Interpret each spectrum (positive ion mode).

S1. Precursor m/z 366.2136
91.0546; 10 "C7H7+"
93.0458; 12
95.0820; 12
106.0652; 26 "C7H8N+"
110.0707; 100 "C5H8N3+"
111.0724; 11
114.0372; 12
115.0429; 9
118.0631; 21
120.0801; 15 "C8H10N+"
121.0904; 12
128.0538; 9
136.0730; 11
145.0793; 11
146.0608; 24 "C9H8NO+"
147.0908; 12 "C9H11N2+"
148.0756; 30 "C9H10NO+"
160.0423; 20
163.0861; 60 "C9H11N2O+"
173.0718; 31 "C10H9N2O+"
175.1202; 12
188.1076; 9 "C12H14NO+"
190.1223; 68 "C12H16NO+"
191.0807; 11 "C10H11N2O2+"
191.1272; 18
201.0658; 16 "C11H9N2O2+"
206.1175; 15 "C12H16NO2+"
213.0648; 18
217.1064; 15
221.1160; 9
229.1555; 43 "C11H21N2O3+"
230.1587; 16
235.1184; 38 "C11H15N4O2+"
312.1754; 9
330.1937; 27 "C17H24N5O2+"
333.0911; 9
-> C17H28N5O4+; most likely C17H27N5O4 as [M+H]+. No structure assigned. Estimated probability 0.95. It comes off at 105 s.
Structure candidates for C17H27N5O4 [M+H]+, most likely first: 0.10 CC(C)CC(NC(=O)C1CCCN1C(=O)C(N)Cc1cnc[nH]1)C(=O)O; 0.04 CCC(C)C(NC(=O)C1CCCN1C(=O)C(N)Cc1cnc[nH]1)C(=O)O; 0.86 not listed

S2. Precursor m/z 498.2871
97.0635; 16
121.0997; 16
126.0211; 100 "C2H8NO3S+"
135.1173; 16 "C10H15+"
137.0943; 16
145.0999; 16
147.1157; 16
157.1015; 31 "C12H13+"
159.1180; 34
161.1317; 16 "C12H17+"
163.1120; 16 "C11H15O+"
171.1159; 23 "C13H15+"
173.1346; 22
175.1130; 19
177.1271; 39 "C12H17O+"
183.1186; 38
185.1322; 27 "C14H17+"
189.1266; 17 "C13H17O+"
199.1486; 41 "C15H19+"
208.0639; 57 "C7H14NO4S+"
209.1328; 21 "C16H17+"
211.1486; 30 "C16H19+"
213.1618; 21
225.1663; 20 "C14H25S+"
227.1436; 27 "C16H19O+"
227.1788; 20 "C17H23+"
229.1581; 21 "C16H21O+"
319.2397; 30
335.2343; 37
336.2398; 21
337.2525; 57 "C24H33O+"
353.2463; 63 "C24H33O2+"
354.2482; 17
460.2512; 20
462.2667; 32 "C26H40NO4S+"
478.2614; 21
-> Ion formula C26H44NO6S+; adduct and structure open. Class: Steroids and steroid derivatives. Estimated probability 1.00. It comes off at 137 s.

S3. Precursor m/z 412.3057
81.0673; 12
85.0099; 13
85.0271; 100
86.0339; 13
93.0695; 19 "C7H9+"
95.0846; 29 "C7H11+"
103.0393; 12 "C4H7O3+"
107.0836; 28
109.1005; 17 "C8H13+"
110.1032; 12
121.1017; 72 "C9H13+"
122.1027; 16
129.0784; 14
135.1183; 30
144.1012; 55 "C7H14NO2+"
145.0518; 24 "C9H7NO+•"
149.1331; 25 "C11H17+"
161.1001; 12
162.1212; 12
173.1329; 22 "C13H17+"
175.1145; 12
183.1202; 11
191.1333; 15
191.1795; 64 "C14H23+"
193.1519; 11
208.1677; 16
209.1926; 28
211.2067; 17
233.1940; 20
235.1993; 15
236.1035; 12
238.9578; 14
251.1756; 15
264.1509; 12
369.2617; 12 "C21H37O5+"
412.3023; 55 "precursor"
-> [M+H]+ of CAR 16:2;O, C23H41NO5 (rule-based lipid annotation). It comes off at 179 s.

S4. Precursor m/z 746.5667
89.0584; 7
90.0550; 6 "C3H8NO2+"
126.0534; 5
129.0740; 7
133.0865; 19
146.9813; 7
177.1106; 7
183.2067; 6
184.0741; 100 "C5H15NO4P+"
185.0803; 14
213.1246; 7 "C8H22O4P+"
229.0883; 5
356.1105; 6
415.2146; 4
438.2243; 4
466.2145; 7
547.3318; 6
605.5191; 12
605.5553; 9
606.5566; 12 "C35H77NO4P+"
607.5668; 4
746.5617; 8 "precursor"
-> Ion formula C41H81NO8P+; adduct and structure open. Class: Glycerophospholipids. Estimated probability 1.00. It comes off at 283 s.

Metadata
Organism or sample type: Mus musculus
Mass spectrometer: impact
Sample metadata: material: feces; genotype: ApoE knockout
Dataset: ApoE-Knockout Mice Hypoxia Antibiotics
